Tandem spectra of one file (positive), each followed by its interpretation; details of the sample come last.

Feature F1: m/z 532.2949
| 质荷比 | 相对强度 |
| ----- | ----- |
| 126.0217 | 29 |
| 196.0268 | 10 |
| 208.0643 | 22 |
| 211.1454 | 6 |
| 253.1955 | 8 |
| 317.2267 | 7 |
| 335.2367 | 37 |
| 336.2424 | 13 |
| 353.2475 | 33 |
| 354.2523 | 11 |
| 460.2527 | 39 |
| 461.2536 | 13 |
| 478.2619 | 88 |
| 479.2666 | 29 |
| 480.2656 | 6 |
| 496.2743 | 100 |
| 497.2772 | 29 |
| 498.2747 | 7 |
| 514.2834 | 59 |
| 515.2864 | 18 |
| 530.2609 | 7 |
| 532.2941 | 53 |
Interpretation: C26H46NO8S+; most likely C26H45NO8S as [M+H]+. No structure assigned. Likely class: Steroids and steroid derivatives. Estimated probability 0.95. It comes off at 3.1 min.
Assigned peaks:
126.0217: C2H8NO3S+
196.0268: C5H10NO5S+
208.0643: C7H14NO4S+
253.1955: C19H25+
317.2267: C24H29+
335.2367: C24H31O+
353.2475: C24H33O2+
460.2527: C26H38NO4S+
478.2619: C26H40NO5S+
496.2743: C26H42NO6S+
514.2834: C26H44NO7S+
532.2941: C26H46NO8S+ precursor

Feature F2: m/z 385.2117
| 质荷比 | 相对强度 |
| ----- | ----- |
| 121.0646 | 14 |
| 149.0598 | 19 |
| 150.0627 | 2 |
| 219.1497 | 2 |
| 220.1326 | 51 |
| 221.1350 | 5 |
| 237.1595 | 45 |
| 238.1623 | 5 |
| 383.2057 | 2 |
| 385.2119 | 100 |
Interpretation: Composition C22H29N2O4+; not identified further. Estimated probability 0.99. It comes off at 3.2 min.
Assigned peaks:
121.0646: C8H9O+
149.0598: C9H9O2+
219.1497: C13H19N2O+
220.1326: C13H18NO2+
237.1595: C13H21N2O2+
385.2119: C22H29N2O4+ precursor

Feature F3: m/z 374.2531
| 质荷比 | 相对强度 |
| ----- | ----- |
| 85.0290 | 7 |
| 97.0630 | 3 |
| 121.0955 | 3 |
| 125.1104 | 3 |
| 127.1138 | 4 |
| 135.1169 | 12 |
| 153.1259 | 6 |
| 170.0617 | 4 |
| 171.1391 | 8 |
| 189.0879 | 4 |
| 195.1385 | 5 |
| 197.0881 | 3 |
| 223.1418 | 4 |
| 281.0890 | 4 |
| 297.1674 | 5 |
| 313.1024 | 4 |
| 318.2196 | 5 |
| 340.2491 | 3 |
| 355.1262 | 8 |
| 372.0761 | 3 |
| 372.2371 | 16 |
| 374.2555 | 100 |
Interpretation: Level 3: CAR 12:1;O2 | C19H35NO6 | [M+H]+. It comes off at 3.3 min.
Assigned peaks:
85.0290: C4H5O2+
135.1169: C10H15+
171.1391: C10H19O2+
195.1385: C12H19O2+
297.1674: C16H25O5+
374.2555: C19H36NO6+ precursor

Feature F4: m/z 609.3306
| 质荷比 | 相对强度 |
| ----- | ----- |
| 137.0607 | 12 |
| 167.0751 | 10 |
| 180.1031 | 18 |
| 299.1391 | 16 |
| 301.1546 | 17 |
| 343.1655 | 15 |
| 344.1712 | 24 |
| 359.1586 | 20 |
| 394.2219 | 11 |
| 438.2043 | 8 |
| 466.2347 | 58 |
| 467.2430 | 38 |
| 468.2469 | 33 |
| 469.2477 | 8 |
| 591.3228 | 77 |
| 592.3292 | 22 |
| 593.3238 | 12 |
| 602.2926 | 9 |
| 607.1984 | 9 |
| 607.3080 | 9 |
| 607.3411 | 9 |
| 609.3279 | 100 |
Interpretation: C33H45N4O7+; most likely C33H44N4O7 as [M+H]+. No structure assigned. Likely class: Tetrapyrroles and derivatives. Estimated probability 0.94. It comes off at 3.4 min.
Assigned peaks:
137.0607: C8H9O2+
180.1031: C10H14NO2+
299.1391: C17H19N2O3+
301.1546: C17H21N2O3+
343.1655: C19H23N2O4+
344.1712: C16H26NO7+
394.2219: C21H32NO6+
438.2043: C24H28N3O5+
467.2430: C28H35O6+
468.2469: C26H34N3O5+
591.3228: C33H43N4O6+
609.3279: C33H45N4O7+ precursor

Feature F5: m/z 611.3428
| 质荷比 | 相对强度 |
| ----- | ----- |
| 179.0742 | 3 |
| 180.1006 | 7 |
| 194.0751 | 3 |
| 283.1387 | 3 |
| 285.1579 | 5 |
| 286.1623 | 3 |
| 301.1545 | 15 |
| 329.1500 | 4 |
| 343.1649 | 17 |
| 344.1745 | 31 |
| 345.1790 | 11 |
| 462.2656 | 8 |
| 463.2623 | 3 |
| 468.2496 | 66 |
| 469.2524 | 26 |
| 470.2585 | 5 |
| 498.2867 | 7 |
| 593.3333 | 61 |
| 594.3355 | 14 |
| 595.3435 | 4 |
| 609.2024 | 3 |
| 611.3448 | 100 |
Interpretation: C33H47N4O7+; most likely C33H46N4O7 as [M+H]+. No structure assigned. Estimated probability 0.95. It comes off at 3.5 min.
Structure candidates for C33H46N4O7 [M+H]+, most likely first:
CCC1C(C=C2NC(Cc3[nH]c(CC4NC(=O)C(C(C)O)=C4C)c(C)c3CCC(=O)O)=C(CCC(=O)O)C2C)NC(=O)C1C: 0.06
CC=C1C(O)NC(Cc2[nH]c(C=c3[nH]c(=C(O)C4NC(=O)C(C)C4CC)c(C)c3CCC(=O)O)c(CCC(=O)O)c2C)C1C: 0.06
none of these: 0.88
Assigned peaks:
283.1387: C12H19N4O4+
286.1623: C9H24N3O7+
301.1545: C17H21N2O3+
329.1500: C18H21N2O4+
343.1649: C19H23N2O4+
344.1745: C22H22N3O+
462.2656: C29H36NO4+
468.2496: C26H34N3O5+
498.2867: C29H40NO6+
593.3333: C33H45N4O6+
611.3448: C33H47N4O7+ precursor

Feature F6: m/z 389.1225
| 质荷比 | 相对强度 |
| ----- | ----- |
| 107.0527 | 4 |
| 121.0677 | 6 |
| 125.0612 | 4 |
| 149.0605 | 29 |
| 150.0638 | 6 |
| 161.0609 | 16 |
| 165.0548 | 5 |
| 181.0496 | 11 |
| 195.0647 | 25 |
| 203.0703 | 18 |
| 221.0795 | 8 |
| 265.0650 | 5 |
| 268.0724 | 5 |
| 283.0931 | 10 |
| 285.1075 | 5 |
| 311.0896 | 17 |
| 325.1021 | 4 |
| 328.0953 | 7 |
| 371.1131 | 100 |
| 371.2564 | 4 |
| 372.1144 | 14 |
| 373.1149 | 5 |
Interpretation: C20H21O8+; most likely C20H20O8 as [M+H]+. No structure assigned. Estimated probability 0.92. It comes off at 3.6 min.
Assigned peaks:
149.0605: C9H9O2+
161.0609: C10H9O2+
165.0548: C9H9O3+
181.0496: C9H9O4+
195.0647: C10H11O4+
203.0703: C12H11O3+
221.0795: C12H13O4+
311.0896: C18H15O5+
371.1131: C20H19O7+

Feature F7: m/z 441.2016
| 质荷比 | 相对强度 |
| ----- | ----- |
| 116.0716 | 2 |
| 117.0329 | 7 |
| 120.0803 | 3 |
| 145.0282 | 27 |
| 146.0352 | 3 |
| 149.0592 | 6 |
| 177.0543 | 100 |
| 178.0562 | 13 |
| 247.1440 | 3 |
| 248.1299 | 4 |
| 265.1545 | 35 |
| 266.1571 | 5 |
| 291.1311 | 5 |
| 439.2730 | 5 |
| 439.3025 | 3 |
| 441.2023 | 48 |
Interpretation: C24H28N2O6, [M+H]+: Diferuloyl putrescine or an isomer (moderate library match). COc1cc(C=CC(=O)NCCCCNC(=O)C=Cc2ccc(O)c(OC)c2)ccc1O. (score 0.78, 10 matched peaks). It comes off at 3.6 min.
Assigned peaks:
117.0329: C8H5O+
145.0282: C9H5O2+
149.0592: C9H9O2+
177.0543: C10H9O3+
247.1440: C14H19N2O2+
248.1299: C14H18NO3+
265.1545: C14H21N2O3+
441.2023: C24H29N2O6+ precursor

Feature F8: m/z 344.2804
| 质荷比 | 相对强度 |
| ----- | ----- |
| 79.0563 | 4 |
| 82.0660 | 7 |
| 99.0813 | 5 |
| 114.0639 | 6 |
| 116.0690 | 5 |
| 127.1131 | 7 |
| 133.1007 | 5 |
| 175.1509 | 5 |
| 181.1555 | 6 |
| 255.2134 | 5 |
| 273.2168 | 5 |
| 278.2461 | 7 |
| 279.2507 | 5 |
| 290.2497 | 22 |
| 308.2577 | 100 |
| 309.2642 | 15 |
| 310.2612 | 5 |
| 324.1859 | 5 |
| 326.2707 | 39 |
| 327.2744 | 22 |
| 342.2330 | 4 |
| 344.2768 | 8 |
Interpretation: Composition C19H38NO4+; not identified further. Estimated probability 1.00. It comes off at 3.7 min.
Assigned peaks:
82.0660: C5H8N+
99.0813: C6H11O+
127.1131: C8H15O+
133.1007: C10H13+
278.2461: C18H32NO+
290.2497: C19H32NO+
308.2577: C19H34NO2+
326.2707: C19H36NO3+
344.2768: C19H38NO4+ precursor

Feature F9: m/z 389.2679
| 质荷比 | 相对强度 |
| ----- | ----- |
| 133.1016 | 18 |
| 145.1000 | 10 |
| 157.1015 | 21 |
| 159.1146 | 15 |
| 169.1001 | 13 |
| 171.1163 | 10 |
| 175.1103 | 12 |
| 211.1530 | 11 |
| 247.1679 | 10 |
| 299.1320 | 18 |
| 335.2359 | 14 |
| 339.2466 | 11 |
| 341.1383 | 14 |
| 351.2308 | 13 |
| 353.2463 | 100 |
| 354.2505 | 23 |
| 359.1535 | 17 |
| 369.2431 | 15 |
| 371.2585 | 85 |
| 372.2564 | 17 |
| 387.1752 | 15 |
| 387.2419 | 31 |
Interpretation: Composition C24H37O4+; not identified further. Likely class: Steroids and steroid derivatives. Estimated probability 1.00. It comes off at 3.9 min.
Structure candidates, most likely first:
CC(CCC(=O)O)C1CCC2C3C(O)C(O)C4CC(O)CCC4(C)C3CC(O)C12C as [M+H-2H2O]+: 0.06
7-Ketodeoxycholic acid, CC(CCC(=O)O)C1CCC2C3C(=O)CC4CC(O)CCC4(C)C3CC(O)C12C as [M+H-H2O]+: 0.04
3beta,7alpha,12alpha-Trihydroxychol-5-en-24-oic Acid, CC(CCC(=O)O)C1CCC2C3C(O)C=C4CC(O)CCC4(C)C3CC(O)C12C as [M+H-H2O]+: 0.03
none of these: 0.87
Assigned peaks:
133.1016: C10H13+
145.1000: C11H13+
157.1015: C12H13+
169.1001: C13H13+
171.1163: C13H15+
247.1679: C16H23O2+
335.2359: C24H31O+
353.2463: C24H33O2+
371.2585: C24H35O3+

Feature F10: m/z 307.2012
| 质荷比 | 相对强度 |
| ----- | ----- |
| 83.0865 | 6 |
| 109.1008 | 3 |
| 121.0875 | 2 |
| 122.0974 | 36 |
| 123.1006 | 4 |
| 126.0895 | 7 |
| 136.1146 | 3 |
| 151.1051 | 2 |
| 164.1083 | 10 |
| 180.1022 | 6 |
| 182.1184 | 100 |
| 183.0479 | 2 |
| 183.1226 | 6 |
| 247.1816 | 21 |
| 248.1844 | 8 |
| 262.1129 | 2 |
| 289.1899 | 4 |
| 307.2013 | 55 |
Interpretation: Best ion formula, uncertain: C17H27N2O3+. Estimated probability 0.51. It comes off at 4.0 min.
Assigned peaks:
83.0865: C6H11+
122.0974: C8H12N+
164.1083: C10H14NO+
180.1022: C10H14NO2+
182.1184: C10H16NO2+
247.1816: C15H23N2O+
307.2013: C17H27N2O3+ precursor

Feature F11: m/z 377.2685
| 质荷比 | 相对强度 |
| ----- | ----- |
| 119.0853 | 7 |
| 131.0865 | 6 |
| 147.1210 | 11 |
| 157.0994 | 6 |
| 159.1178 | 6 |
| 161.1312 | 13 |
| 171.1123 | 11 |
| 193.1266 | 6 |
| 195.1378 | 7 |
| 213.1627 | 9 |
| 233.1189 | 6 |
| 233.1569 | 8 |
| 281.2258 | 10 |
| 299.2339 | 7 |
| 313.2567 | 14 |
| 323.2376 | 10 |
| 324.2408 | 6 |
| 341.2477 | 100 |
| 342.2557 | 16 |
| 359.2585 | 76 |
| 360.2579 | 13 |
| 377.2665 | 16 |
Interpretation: Composition C23H37O4+; not identified further. Likely class: Steroids and steroid derivatives. Estimated probability 0.99. It comes off at 4.2 min.
Assigned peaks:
119.0853: C9H11+
131.0865: C10H11+
159.1178: C12H15+
161.1312: C12H17+
195.1378: C12H19O2+
213.1627: C16H21+
233.1189: C14H17O3+
281.2258: C21H29+
323.2376: C23H31O+
341.2477: C23H33O2+
359.2585: C23H35O3+
377.2665: C23H37O4+ precursor

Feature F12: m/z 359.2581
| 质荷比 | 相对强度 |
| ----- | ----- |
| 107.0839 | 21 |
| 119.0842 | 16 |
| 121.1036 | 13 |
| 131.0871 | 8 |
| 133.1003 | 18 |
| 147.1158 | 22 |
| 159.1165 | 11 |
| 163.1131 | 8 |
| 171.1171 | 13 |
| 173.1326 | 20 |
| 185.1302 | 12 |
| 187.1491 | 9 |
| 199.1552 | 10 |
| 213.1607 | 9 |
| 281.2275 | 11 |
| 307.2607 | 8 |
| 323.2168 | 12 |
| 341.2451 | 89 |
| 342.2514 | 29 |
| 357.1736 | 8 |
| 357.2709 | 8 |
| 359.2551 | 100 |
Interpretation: Composition C23H35O3+; not identified further. Likely class: Steroids and steroid derivatives. Estimated probability 1.00. It comes off at 4.2 min.
Assigned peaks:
133.1003: C10H13+
147.1158: C11H15+
159.1165: C12H15+
163.1131: C11H15O+
171.1171: C13H15+
173.1326: C13H17+
187.1491: C14H19+
281.2275: C21H29+
341.2451: C23H33O2+
359.2551: C23H35O3+ precursor

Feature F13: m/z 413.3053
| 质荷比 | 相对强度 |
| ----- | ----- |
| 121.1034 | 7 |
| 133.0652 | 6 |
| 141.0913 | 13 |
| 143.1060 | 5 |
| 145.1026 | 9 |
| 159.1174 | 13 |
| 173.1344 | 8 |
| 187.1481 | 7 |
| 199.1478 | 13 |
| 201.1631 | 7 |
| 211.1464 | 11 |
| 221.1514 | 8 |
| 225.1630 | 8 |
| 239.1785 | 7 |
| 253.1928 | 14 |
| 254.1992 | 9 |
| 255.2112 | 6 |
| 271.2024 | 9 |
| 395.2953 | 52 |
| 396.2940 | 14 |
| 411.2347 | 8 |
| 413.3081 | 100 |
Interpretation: Composition C27H41O3+; not identified further. Likely class: Steroids and steroid derivatives. Estimated probability 0.98. It comes off at 4.2 min.
Assigned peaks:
133.0652: C9H9O+
141.0913: C8H13O2+
143.1060: C8H15O2+
145.1026: C11H13+
159.1174: C12H15+
187.1481: C14H19+
199.1478: C15H19+
201.1631: C15H21+
225.1630: C17H21+
239.1785: C18H23+
255.2112: C19H27+
395.2953: C27H39O2+
413.3081: C27H41O3+ precursor

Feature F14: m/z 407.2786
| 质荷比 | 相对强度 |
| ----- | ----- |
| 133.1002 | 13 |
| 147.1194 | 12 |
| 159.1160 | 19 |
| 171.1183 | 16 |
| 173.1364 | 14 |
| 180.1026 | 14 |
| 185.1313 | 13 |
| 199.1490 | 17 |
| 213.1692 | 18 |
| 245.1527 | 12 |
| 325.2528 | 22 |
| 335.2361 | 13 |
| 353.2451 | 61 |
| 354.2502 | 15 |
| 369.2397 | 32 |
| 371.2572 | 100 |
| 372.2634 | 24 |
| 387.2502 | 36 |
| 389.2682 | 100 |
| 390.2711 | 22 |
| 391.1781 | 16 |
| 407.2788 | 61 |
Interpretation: Composition C24H39O5+; not identified further. Likely class: Steroids and steroid derivatives. Estimated probability 1.00. It comes off at 4.2 min.
Assigned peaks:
133.1002: C10H13+
159.1160: C12H15+
171.1183: C13H15+
185.1313: C14H17+
199.1490: C15H19+
245.1527: C16H21O2+
325.2528: C23H33O+
335.2361: C24H31O+
353.2451: C24H33O2+
371.2572: C24H35O3+
389.2682: C24H37O4+
407.2788: C24H39O5+ precursor

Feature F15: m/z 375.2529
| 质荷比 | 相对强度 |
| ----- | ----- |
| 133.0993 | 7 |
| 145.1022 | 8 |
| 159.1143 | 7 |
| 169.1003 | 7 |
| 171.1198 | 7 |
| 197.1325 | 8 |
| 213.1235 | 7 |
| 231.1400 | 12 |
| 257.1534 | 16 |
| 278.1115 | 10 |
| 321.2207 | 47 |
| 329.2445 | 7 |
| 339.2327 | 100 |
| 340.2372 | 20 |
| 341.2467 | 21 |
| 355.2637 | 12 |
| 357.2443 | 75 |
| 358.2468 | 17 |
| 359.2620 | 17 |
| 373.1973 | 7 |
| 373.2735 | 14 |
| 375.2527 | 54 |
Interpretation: Composition C23H35O4+; not identified further. Estimated probability 1.00. It comes off at 4.3 min.
Assigned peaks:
145.1022: C11H13+
169.1003: C13H13+
197.1325: C15H17+
231.1400: C15H19O2+
257.1534: C17H21O2+
321.2207: C23H29O+
339.2327: C23H31O2+
357.2443: C23H33O3+
375.2527: C23H35O4+ precursor

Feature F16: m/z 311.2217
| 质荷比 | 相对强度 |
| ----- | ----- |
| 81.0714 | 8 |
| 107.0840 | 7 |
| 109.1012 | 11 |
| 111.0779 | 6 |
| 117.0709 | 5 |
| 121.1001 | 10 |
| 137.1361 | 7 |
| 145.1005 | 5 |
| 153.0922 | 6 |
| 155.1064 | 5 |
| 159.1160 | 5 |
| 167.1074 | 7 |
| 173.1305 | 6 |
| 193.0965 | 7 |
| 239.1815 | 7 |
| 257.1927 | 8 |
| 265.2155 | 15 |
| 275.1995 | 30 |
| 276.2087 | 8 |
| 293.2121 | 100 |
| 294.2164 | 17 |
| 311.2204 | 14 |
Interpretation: Composition C18H31O4+; not identified further. Estimated probability 0.99. It comes off at 4.3 min.
Assigned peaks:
109.1012: C8H13+
117.0709: C9H9+
121.1001: C9H13+
145.1005: C11H13+
153.0922: C9H13O2+
155.1064: C9H15O2+
159.1160: C12H15+
167.1074: C10H15O2+
239.1815: C18H23+
265.2155: C17H29O2+
275.1995: C18H27O2+
293.2121: C18H29O3+
311.2204: C18H31O4+ precursor

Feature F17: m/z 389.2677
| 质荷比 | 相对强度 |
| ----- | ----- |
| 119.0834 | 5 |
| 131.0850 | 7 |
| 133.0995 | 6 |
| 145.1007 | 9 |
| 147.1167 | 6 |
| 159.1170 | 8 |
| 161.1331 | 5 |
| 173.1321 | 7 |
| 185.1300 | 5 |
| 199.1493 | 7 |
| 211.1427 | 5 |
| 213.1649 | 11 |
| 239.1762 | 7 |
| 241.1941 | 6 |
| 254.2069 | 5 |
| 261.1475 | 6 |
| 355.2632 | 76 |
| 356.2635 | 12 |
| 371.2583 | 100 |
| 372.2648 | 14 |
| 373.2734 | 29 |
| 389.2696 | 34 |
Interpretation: Composition C24H37O4+; not identified further. Likely class: Steroids and steroid derivatives. Estimated probability 1.00. It comes off at 4.3 min.
Assigned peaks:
131.0850: C10H11+
145.1007: C11H13+
147.1167: C11H15+
159.1170: C12H15+
161.1331: C12H17+
173.1321: C13H17+
199.1493: C15H19+
213.1649: C16H21+
241.1941: C18H25+
261.1475: C16H21O3+
371.2583: C24H35O3+
389.2696: C24H37O4+ precursor

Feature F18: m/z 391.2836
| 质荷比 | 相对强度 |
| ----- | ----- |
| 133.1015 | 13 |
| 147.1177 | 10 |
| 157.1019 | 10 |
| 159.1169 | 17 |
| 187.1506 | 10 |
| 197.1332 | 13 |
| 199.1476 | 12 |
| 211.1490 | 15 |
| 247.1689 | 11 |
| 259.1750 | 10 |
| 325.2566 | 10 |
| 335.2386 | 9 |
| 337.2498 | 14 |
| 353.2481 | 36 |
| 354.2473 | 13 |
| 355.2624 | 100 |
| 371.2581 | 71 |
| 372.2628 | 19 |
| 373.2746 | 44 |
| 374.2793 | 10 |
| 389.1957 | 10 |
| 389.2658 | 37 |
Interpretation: Composition C24H39O4+; not identified further. Likely class: Steroids and steroid derivatives. Estimated probability 1.00. It comes off at 4.4 min.
Assigned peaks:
133.1015: C10H13+
147.1177: C11H15+
157.1019: C12H13+
159.1169: C12H15+
197.1332: C15H17+
199.1476: C15H19+
211.1490: C16H19+
247.1689: C16H23O2+
355.2624: C24H35O2+
373.2746: C24H37O3+

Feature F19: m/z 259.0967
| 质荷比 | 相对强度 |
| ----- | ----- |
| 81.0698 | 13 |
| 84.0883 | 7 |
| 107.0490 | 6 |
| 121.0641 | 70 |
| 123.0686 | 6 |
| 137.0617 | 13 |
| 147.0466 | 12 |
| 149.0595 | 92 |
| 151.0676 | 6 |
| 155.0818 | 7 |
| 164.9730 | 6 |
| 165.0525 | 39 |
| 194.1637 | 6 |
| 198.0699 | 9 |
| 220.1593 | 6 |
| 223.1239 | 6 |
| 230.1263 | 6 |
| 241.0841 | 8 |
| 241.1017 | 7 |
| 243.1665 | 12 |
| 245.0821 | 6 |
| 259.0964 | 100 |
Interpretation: C15H15O4+; most likely C15H14O4 as [M+H]+. No structure assigned. Estimated probability 0.93. It comes off at 4.4 min.
Structure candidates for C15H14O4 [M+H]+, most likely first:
O-Desmethylangolensin, CC(C(=O)c1ccc(O)cc1O)c1ccc(O)cc1: 0.25
none of these: 0.75
Assigned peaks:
81.0698: C6H9+
107.0490: C7H7O+
121.0641: C8H9O+
149.0595: C9H9O2+
241.0841: C15H13O3+
245.0821: C14H13O4+
259.0964: C15H15O4+ precursor

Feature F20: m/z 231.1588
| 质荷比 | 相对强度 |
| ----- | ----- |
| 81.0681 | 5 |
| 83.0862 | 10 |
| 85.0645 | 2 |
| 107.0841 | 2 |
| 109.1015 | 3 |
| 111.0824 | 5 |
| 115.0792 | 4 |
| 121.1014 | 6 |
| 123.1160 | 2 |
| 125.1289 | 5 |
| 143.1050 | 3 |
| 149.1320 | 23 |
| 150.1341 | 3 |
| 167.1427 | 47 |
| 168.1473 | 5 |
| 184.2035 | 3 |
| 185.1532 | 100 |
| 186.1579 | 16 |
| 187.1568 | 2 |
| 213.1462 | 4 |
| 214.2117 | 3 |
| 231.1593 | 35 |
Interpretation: C12H23O4+; most likely C12H22O4 as [M+H]+. No structure assigned. Estimated probability 0.97. It comes off at 4.4 min.
Assigned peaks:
83.0862: C6H11+
121.1014: C9H13+
149.1320: C11H17+
167.1427: C11H19O+
185.1532: C11H21O2+
231.1593: C12H23O4+ precursor

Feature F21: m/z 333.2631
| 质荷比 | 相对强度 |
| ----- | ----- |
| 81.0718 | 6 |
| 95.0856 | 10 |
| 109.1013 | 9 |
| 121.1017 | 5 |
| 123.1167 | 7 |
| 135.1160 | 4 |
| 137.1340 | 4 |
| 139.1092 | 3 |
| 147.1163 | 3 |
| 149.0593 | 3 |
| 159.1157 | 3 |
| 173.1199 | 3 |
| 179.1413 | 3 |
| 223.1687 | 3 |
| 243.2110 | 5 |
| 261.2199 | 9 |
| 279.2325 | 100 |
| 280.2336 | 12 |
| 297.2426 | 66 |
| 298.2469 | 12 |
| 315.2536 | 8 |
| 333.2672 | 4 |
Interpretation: C18H37O5+; most likely C18H36O5 as [M+H]+. No structure assigned. Likely class: Fatty Acyls. Estimated probability 0.99. It comes off at 4.5 min.
Assigned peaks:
95.0856: C7H11+
109.1013: C8H13+
121.1017: C9H13+
123.1167: C9H15+
243.2110: C18H27+
261.2199: C18H29O+
279.2325: C18H31O2+
297.2426: C18H33O3+
315.2536: C18H35O4+
333.2672: C18H37O5+ precursor

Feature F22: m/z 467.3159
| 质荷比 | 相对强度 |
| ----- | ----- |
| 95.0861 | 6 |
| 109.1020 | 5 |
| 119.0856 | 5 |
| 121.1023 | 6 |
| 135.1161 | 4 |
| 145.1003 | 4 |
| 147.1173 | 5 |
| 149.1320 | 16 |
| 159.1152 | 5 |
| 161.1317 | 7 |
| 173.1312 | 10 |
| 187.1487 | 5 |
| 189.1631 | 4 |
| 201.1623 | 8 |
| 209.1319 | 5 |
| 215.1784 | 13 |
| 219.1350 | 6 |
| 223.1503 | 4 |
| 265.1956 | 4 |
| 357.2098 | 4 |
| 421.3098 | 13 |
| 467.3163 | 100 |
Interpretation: Composition C30H43O4+; not identified further. Estimated probability 1.00. It comes off at 4.7 min.
Assigned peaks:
95.0861: C7H11+
109.1020: C8H13+
119.0856: C9H11+
121.1023: C9H13+
135.1161: C10H15+
145.1003: C11H13+
147.1173: C11H15+
149.1320: C11H17+
161.1317: C12H17+
173.1312: C13H17+
187.1487: C14H19+
189.1631: C14H21+
201.1623: C15H21+
209.1319: C16H17+
215.1784: C16H23+
265.1956: C20H25+
421.3098: C29H41O2+
467.3163: C30H43O4+ precursor

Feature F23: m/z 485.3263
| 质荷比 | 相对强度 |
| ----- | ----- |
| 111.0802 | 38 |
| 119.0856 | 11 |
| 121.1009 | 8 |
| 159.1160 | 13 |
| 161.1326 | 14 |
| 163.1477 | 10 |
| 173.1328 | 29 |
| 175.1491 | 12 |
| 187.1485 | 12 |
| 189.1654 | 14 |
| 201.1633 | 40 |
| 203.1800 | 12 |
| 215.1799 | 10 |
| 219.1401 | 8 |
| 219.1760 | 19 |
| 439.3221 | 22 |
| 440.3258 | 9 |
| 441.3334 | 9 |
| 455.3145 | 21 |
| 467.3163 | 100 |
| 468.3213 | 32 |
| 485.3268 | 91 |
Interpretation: Composition C30H45O5+; not identified further. Estimated probability 1.00. It comes off at 4.7 min.
Assigned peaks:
111.0802: C7H11O+
119.0856: C9H11+
121.1009: C9H13+
159.1160: C12H15+
161.1326: C12H17+
163.1477: C12H19+
173.1328: C13H17+
175.1491: C13H19+
187.1485: C14H19+
189.1654: C14H21+
201.1633: C15H21+
203.1800: C15H23+
215.1799: C16H23+
219.1760: C15H23O+
439.3221: C29H43O3+
441.3334: C29H45O3+
455.3145: C29H43O4+
467.3163: C30H43O4+
485.3268: C30H45O5+ precursor

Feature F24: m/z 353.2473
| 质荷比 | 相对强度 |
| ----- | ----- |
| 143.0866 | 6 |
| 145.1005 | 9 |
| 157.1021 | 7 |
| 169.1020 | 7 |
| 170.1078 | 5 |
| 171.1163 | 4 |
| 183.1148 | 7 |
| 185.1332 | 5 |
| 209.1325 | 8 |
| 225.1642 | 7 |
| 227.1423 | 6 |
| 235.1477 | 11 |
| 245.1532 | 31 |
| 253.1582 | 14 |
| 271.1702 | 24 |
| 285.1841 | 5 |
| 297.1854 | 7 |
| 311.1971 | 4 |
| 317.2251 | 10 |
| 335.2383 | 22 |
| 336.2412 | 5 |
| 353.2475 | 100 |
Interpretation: Composition C24H33O2+; not identified further. Likely class: Steroids and steroid derivatives. May be an in-source fragment. Estimated probability 1.00. It comes off at 4.8 min.
Assigned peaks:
143.0866: C11H11+
145.1005: C11H13+
157.1021: C12H13+
169.1020: C13H13+
171.1163: C13H15+
185.1332: C14H17+
209.1325: C16H17+
225.1642: C17H21+
227.1423: C16H19O+
235.1477: C18H19+
245.1532: C16H21O2+
253.1582: C18H21O+
271.1702: C18H23O2+
285.1841: C19H25O2+
297.1854: C20H25O2+
317.2251: C24H29+
335.2383: C24H31O+
353.2475: C24H33O2+ precursor

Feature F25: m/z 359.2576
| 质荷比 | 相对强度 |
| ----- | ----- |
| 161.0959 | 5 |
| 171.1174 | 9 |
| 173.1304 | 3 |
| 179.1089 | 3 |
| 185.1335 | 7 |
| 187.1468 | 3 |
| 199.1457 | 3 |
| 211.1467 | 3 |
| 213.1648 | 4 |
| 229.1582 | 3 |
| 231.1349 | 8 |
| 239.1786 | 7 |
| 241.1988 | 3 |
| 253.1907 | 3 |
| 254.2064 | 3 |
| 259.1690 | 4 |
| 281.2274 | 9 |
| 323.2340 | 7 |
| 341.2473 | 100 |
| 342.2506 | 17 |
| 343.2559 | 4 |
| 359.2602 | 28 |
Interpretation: Composition C23H35O3+; not identified further. Likely class: Steroids and steroid derivatives. Estimated probability 0.98. It comes off at 4.8 min.
Assigned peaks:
161.0959: C11H13O+
171.1174: C13H15+
185.1335: C14H17+
213.1648: C16H21+
239.1786: C18H23+
259.1690: C17H23O2+
281.2274: C21H29+
341.2473: C23H33O2+
359.2602: C23H35O3+ precursor

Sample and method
Organism: Mus musculus
MS platform: maXis
Preparation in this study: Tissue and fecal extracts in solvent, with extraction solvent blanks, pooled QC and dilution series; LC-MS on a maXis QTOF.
Run details: material: cecum; treatment: Streptococcus with PIC
Data set: CalTech murine model autism study
Keywords: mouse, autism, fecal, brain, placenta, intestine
